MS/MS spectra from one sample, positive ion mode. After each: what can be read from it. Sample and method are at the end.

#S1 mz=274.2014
msms = [(274.2015,999,"precursor"),(214.1803,646,"C12H24NO2+ (C2H4O2 lost)"),(116.0707,398,"C5H10NO2+"),(102.0550,202,"C4H8NO2+"),(85.0286,160,"C4H5O2+"),(162.0763,76,"C6H12NO4+"),(84.0445,48,"C4H6NO+"),(215.1280,36,"C11H19O4+ (C3H9N lost)"),(239.1281,26)]
Identity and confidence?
C14H28NO4+; most likely C14H27NO4 as [M+H]+. No structure assigned. Class: Carboxylic acids and derivatives. RT = 5.1 min.
Chance of each structure for C14H27NO4 [M+H]+: 3-[2-carboxyethyl(octyl)amino]propanoic acid, CCCCCCCCN(CCC(=O)O)CCC(=O)O: 0.36 | 3-[2-carboxyethyl(2-ethylhexyl)amino]propanoic acid, CCCCC(CC)CN(CCC(=O)O)CCC(=O)O: 0.18 | not listed: 0.46

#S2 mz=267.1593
msms = [(209.1173,999,"C12H17O3+ (C3H6O lost)"),(267.1587,558,"precursor"),(249.1487,362,"C15H21O3+ (H2O lost)"),(149.0962,182,"C10H13O+"),(167.1066,167,"C10H15O2+"),(121.1013,155,"C9H13+"),(231.1382,148,"C15H19O2+ (2 H2O lost)"),(191.1067,146,"C12H15O2+ (C3H8O2 lost)"),(189.1276,132,"C13H17O+ (C2H6O3 lost)"),(99.0440,119,"C5H7O2+"),(107.0856,104,"C8H11+"),(101.0597,99,"C5H9O2+"),(163.1114,96,"C11H15O+"),(197.1173,94,"C11H17O3+ (C4H6O lost)"),(207.1381,86,"C13H19O2+ (C2H4O2 lost)"),(171.1170,83,"C13H15+ (C2H8O4 lost)"),(125.0594,83,"C7H9O2+"),(123.0807,81,"C8H11O+"),(93.0699,80,"C7H9+"),(109.0648,74,"C7H9O+"),(179.1070,69,"C11H15O2+ (C4H8O2 lost)"),(119.0856,63,"C9H11+"),(139.1120,62,"C9H15O+"),(145.1012,60,"C11H13+"),(81.0700,57,"C6H9+"),(111.0805,56,"C7H11O+"),(213.1278,55,"C15H17O+ (3 H2O lost)"),(173.0961,54,"C12H13O+ (C3H10O3 lost)")]
Which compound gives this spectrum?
Composition C15H23O4+; not identified further. RT = 5.2 min

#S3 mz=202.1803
msms = [(202.1803,999,"precursor"),(142.1592,400,"C9H20N+ (C2H4O2 lost)"),(90.0551,234,"C3H8NO2+")]
What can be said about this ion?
C11H24NO2+; most likely C11H23NO2 as [M+H]+. No structure assigned. Class: Carboxylic acids and derivatives. RT = 5.2 min

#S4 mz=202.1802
msms = [(202.1802,999,"precursor"),(142.1591,420,"C9H20N+ (C2H4O2 lost)"),(90.0550,251,"C3H8NO2+")]
Annotation?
C11H24NO2+; most likely C11H23NO2 as [M+H]+. No structure assigned. Class: Carboxylic acids and derivatives. RT = 5.3 min

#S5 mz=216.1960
msms = [(216.1960,999,"precursor"),(142.1591,671,"C9H20N+ (C3H6O2 lost)"),(104.0706,197,"C4H10NO2+")]
What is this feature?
C12H26NO2+; most likely C12H25NO2 as [M+H]+. No structure assigned. Class: Carboxylic acids and derivatives. RT = 5.3 min

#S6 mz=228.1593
msms = [(147.1168,999,"C11H15+ (CH7NO3 lost)"),(165.1275,503,"C11H17O+ (CH5NO2 lost)"),(211.1327,312,"C12H19O3+ (NH3 lost)"),(175.1118,291,"C12H15O+ (2 H2O + NH3 lost)"),(193.1223,265,"C12H17O2+ (H2O + NH3 lost)"),(228.1598,243,"precursor"),(81.0700,174,"C6H9+"),(157.1010,174,"C12H13+ (H9NO3 lost)"),(123.1168,165,"C9H15+"),(200.1070,151),(105.0697,126,"C8H9+"),(121.1012,112,"C9H13+"),(119.0855,106,"C9H11+"),(210.1495,101),(133.1015,94,"C10H13+ (C2H9NO3 lost)"),(91.0543,87,"C7H7+"),(97.0649,82,"C6H9O+"),(93.0698,57,"C7H9+"),(107.0852,55,"C8H11+"),(109.0649,48,"C7H9O+"),(95.0492,43,"C6H7O+")]
Annotation?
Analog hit: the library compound | NC(CCCCCC(=O)O)CCCCC(=O)O | [M+H]+ | delta -18.0106 | -H2O. Ion formula C12H22NO3+. The scaffold is a hypothesis. RT = 5.3 min

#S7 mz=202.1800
msms = [(202.1802,999,"precursor"),(142.1591,417,"C9H20N+ (C2H4O2 lost)"),(90.0550,237,"C3H8NO2+")]
Annotation?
C11H24NO2+; most likely C11H23NO2 as [M+H]+. No structure assigned. Class: Carboxylic acids and derivatives. RT = 5.3 min

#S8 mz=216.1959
msms = [(216.1959,999,"precursor"),(142.1591,670,"C9H20N+ (C3H6O2 lost)"),(104.0706,194,"C4H10NO2+")]
Best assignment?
C12H26NO2+; most likely C12H25NO2 as [M+H]+. No structure assigned. Class: Carboxylic acids and derivatives. RT = 5.4 min

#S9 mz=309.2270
msms = [(117.0910,999,"C6H13O2+"),(175.1329,199,"C9H19O3+"),(309.2270,84,"precursor"),(115.0753,58,"C6H11O2+"),(99.0804,46,"C6H11O+")]
Identity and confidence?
Composition C15H33O6+; not identified further. Class: Organooxygen compounds. RT = 5.4 min

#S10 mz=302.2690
msms = [(302.2693,999,"precursor"),(106.0864,206,"C4H12NO2+"),(284.2585,113,"C17H34NO2+ (H2O lost)"),(88.0758,103,"C4H10NO+"),(95.0856,39,"C7H11+"),(109.1014,28,"C8H13+"),(81.0701,22,"C6H9+"),(83.0858,21),(123.1172,21,"C9H15+"),(249.1490,16),(169.0860,16),(97.1012,13,"C7H13+"),(267.1594,10),(123.0805,10),(225.1130,9)]
Annotation?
Level 3: related to the [M+H]+ ion of Thr-C13:0, CCCCCCCCCCCCC(=O)NC(C(=O)O)C(C)O, with +H2 -O (-13.9793 Da). Formula C17H35NO3, [M+H]+. Probably a carbonyl reduced to CH2; the site is not known. Treat the relationship as a lead only. RT = 5.4 min

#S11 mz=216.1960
msms = [(216.1961,999,"precursor"),(142.1592,633,"C9H20N+ (C3H6O2 lost)"),(104.0707,188,"C4H10NO2+")]
Which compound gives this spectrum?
C12H26NO2+; most likely C12H25NO2 as [M+H]+. No structure assigned. Class: Carboxylic acids and derivatives. RT = 5.5 min

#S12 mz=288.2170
msms = [(288.2172,999,"precursor"),(116.0707,602,"C5H10NO2+"),(214.1803,600,"C12H24NO2+ (C3H6O2 lost)"),(228.1960,418,"C13H26NO2+ (C2H4O2 lost)"),(130.0864,307,"C6H12NO2+"),(102.0550,135,"C4H8NO2+"),(176.0918,69,"C7H14NO4+"),(84.0445,61,"C4H6NO+"),(99.0441,39,"C5H7O2+"),(193.1223,26,"C12H17O2+ (C3H13NO2 lost)")]
Annotation?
Composition C15H30NO4+; not identified further. RT = 5.5 min

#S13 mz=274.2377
msms = [(274.2377,999,"precursor"),(214.1803,180,"C12H24NO2+ (C3H8O lost)"),(116.0707,105,"C5H10NO2+"),(256.2271,92,"C15H30NO2+ (H2O lost)"),(197.1177,64),(102.0551,51,"C4H8NO2+"),(179.1063,33),(97.1013,29,"C7H13+"),(95.0496,28,"C6H7O+"),(95.0855,26,"C7H11+"),(119.0855,26,"C9H11+"),(162.0762,25),(83.0857,20,"C6H11+"),(161.0960,20),(93.0698,20,"C7H9+"),(121.1010,19,"C9H13+"),(121.0647,17,"C8H9O+"),(177.1638,17,"C13H21+ (C2H11NO3 lost)"),(139.1118,16,"C9H15O+"),(97.0646,16,"C6H9O+"),(107.0853,16,"C8H11+"),(135.1170,16,"C10H15+"),(133.1008,16,"C10H13+"),(239.1280,15),(257.1386,15),(111.0805,13,"C7H11O+"),(139.0756,13,"C8H11O2+"),(81.0699,13,"C6H9+")]
Annotation?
C15H32NO3+; most likely C15H31NO3 as [M+H]+. No structure assigned. RT = 5.5 min.
Chance of each structure for C15H31NO3 [M+H]+: CCCCCCCCCCCNC(C(=O)O)C(C)O: 0.09 | CCCCCCCCCCC(O)CC(=O)NCCO (in silico): 0.05 | not listed: 0.86

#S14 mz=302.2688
msms = [(302.2691,999,"precursor"),(106.0863,182,"C4H12NO2+"),(284.2584,142,"C17H34NO2+ (H2O lost)"),(88.0758,88,"C4H10NO+"),(109.1010,30,"C8H13+"),(95.0855,26,"C7H11+"),(81.0700,21,"C6H9+"),(83.0858,19),(123.1169,17,"C9H15+"),(135.0804,13,"C9H11O+"),(97.1014,13,"C7H13+"),(267.1594,9),(102.0915,9),(249.1481,9),(169.0853,8),(123.0802,8)]
Annotation?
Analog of Thr-C13:0 (CCCCCCCCCCCCC(=O)NC(C(=O)O)C(C)O); mass difference -13.9793, +H2 -O. Likely C17H35NO3, observed as [M+H]+. Probably a carbonyl reduced to CH2; the site is not known. The scaffold is a hypothesis. RT = 5.5 min

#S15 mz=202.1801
msms = [(202.1801,999,"precursor"),(142.1591,408,"C9H20N+ (C2H4O2 lost)"),(90.0550,234,"C3H8NO2+")]
What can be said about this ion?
C11H24NO2+; most likely C11H23NO2 as [M+H]+. No structure assigned. Class: Carboxylic acids and derivatives. RT = 5.5 min

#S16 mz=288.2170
msms = [(288.2169,999,"precursor"),(214.1801,568,"C12H24NO2+ (C3H6O2 lost)"),(116.0706,522,"C5H10NO2+"),(228.1959,418,"C13H26NO2+ (C2H4O2 lost)"),(130.0863,282,"C6H12NO2+"),(102.0550,109,"C4H8NO2+"),(176.0917,67,"C7H14NO4+"),(84.0445,49,"C4H6NO+")]
What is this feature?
Composition C15H30NO4+; not identified further. RT = 5.5 min

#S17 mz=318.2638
msms = [(318.2640,999,"precursor"),(106.0863,197,"C4H12NO2+"),(88.0758,107,"C4H10NO+"),(300.2534,93,"C17H34NO3+ (H2O lost)"),(97.1012,16,"C7H13+"),(83.0857,11,"C6H11+")]
What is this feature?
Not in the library, but it fragments like a known compound (O=C(CCCCCCCCCO)N(CCO)CCO) offset by +42.0470 = +C3H6. Formula C17H35NO4, [M+H]+. Reads as C3H6 more (longer chain). The link is tentative. RT = 5.6 min

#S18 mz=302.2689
msms = [(302.2690,999,"precursor"),(106.0863,191,"C4H12NO2+"),(284.2584,174,"C17H34NO2+ (H2O lost)"),(88.0758,121,"C4H10NO+"),(95.0855,24,"C7H11+"),(109.1012,21,"C8H13+"),(83.0857,17),(81.0701,17,"C6H9+"),(123.1168,15,"C9H15+"),(97.1012,12,"C7H13+"),(102.0913,8)]
Best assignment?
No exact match. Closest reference: Thr-C13:0, CCCCCCCCCCCCC(=O)NC(C(=O)O)C(C)O ([M+H]+ 316.2482), shifted by -13.9793 (+H2 -O). Ion C17H36NO3+, neutral C17H35NO3. Probably a carbonyl reduced to CH2; the site is not known. The formula is firmer than the structure. RT = 5.6 min

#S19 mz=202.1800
msms = [(202.1802,999,"precursor"),(142.1592,428,"C9H20N+ (C2H4O2 lost)"),(90.0550,239,"C3H8NO2+")]
Which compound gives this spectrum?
C11H24NO2+; most likely C11H23NO2 as [M+H]+. No structure assigned. Class: Carboxylic acids and derivatives. RT = 5.6 min

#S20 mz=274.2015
msms = [(274.2015,999,"precursor"),(214.1803,914,"C12H24NO2+ (C2H4O2 lost)"),(116.0707,537,"C5H10NO2+"),(200.1649,143,"C11H22NO2+ (C3H6O2 lost)"),(102.0550,138,"C4H8NO2+"),(165.1275,81,"C11H17O+"),(182.1542,76,"C11H20NO+ (C3H8O3 lost)"),(95.0856,74,"C7H11+"),(95.0492,73,"C6H7O+"),(179.1069,69,"C11H15O2+ (C3H13NO2 lost)"),(81.0701,64,"C6H9+"),(85.0649,64,"C5H9O+"),(183.1381,59,"C11H19O2+ (C3H9NO2 lost)"),(225.1123,57),(197.1174,55,"C11H17O3+ (C3H11NO lost)"),(256.2265,52),(162.0759,46,"C6H12NO4+"),(257.1750,43,"C14H25O4+ (NH3 lost)"),(147.1168,42,"C11H15+"),(165.0912,42),(119.0855,41,"C9H11+"),(113.0598,37,"C6H9O2+")]
What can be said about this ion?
Composition C14H28NO4+; not identified further. RT = 5.7 min

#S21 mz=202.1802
msms = [(202.1803,999,"precursor"),(142.1592,407,"C9H20N+ (C2H4O2 lost)"),(90.0551,254,"C3H8NO2+"),(149.1326,108,"C11H17+ (2 H2O + NH3 lost)"),(167.1431,45,"C11H19O+ (H2O + NH3 lost)"),(83.0857,44,"C6H11+"),(107.0855,32,"C8H11+ (C3H13NO2 lost)"),(93.0700,29,"C7H9+"),(111.0806,26,"C7H11O+ (C4H13NO lost)"),(97.0649,24,"C6H9O+"),(81.0702,22,"C6H9+"),(152.0786,21),(184.1693,21,"C11H22NO+ (H2O lost)"),(121.1014,21,"C9H13+ (C2H11NO2 lost)"),(95.0855,18,"C7H11+"),(167.1067,18)]
What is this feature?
Composition C11H24NO2+; not identified further. Class: Carboxylic acids and derivatives. RT = 5.7 min

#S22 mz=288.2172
msms = [(288.2174,999,"precursor"),(142.1591,491,"C9H20N+"),(116.0706,177,"C5H10NO2+"),(228.1960,166,"C13H26NO2+ (C2H4O2 lost)"),(214.1804,159,"C12H24NO2+ (C3H6O2 lost)"),(130.0862,102,"C6H12NO2+"),(102.0553,40,"C4H8NO2+"),(129.0547,33,"C6H9O3+"),(176.0919,26,"C7H14NO4+"),(193.1222,25,"C12H17O2+ (C3H13NO2 lost)"),(85.0287,22,"C4H5O2+"),(211.1330,21,"C12H19O3+ (C3H11NO lost)"),(239.1273,21),(158.0813,20,"C7H12NO3+")]
Identity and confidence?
Composition C15H30NO4+; not identified further. RT = 5.7 min

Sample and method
Source given for the study: Ocean Environmental Samples
Mass spectrometer: Q Exactive
Method: Q Exactive LC-MS
Study: 220420 PlumesBlooms EnvMetabOrbi
MassIVE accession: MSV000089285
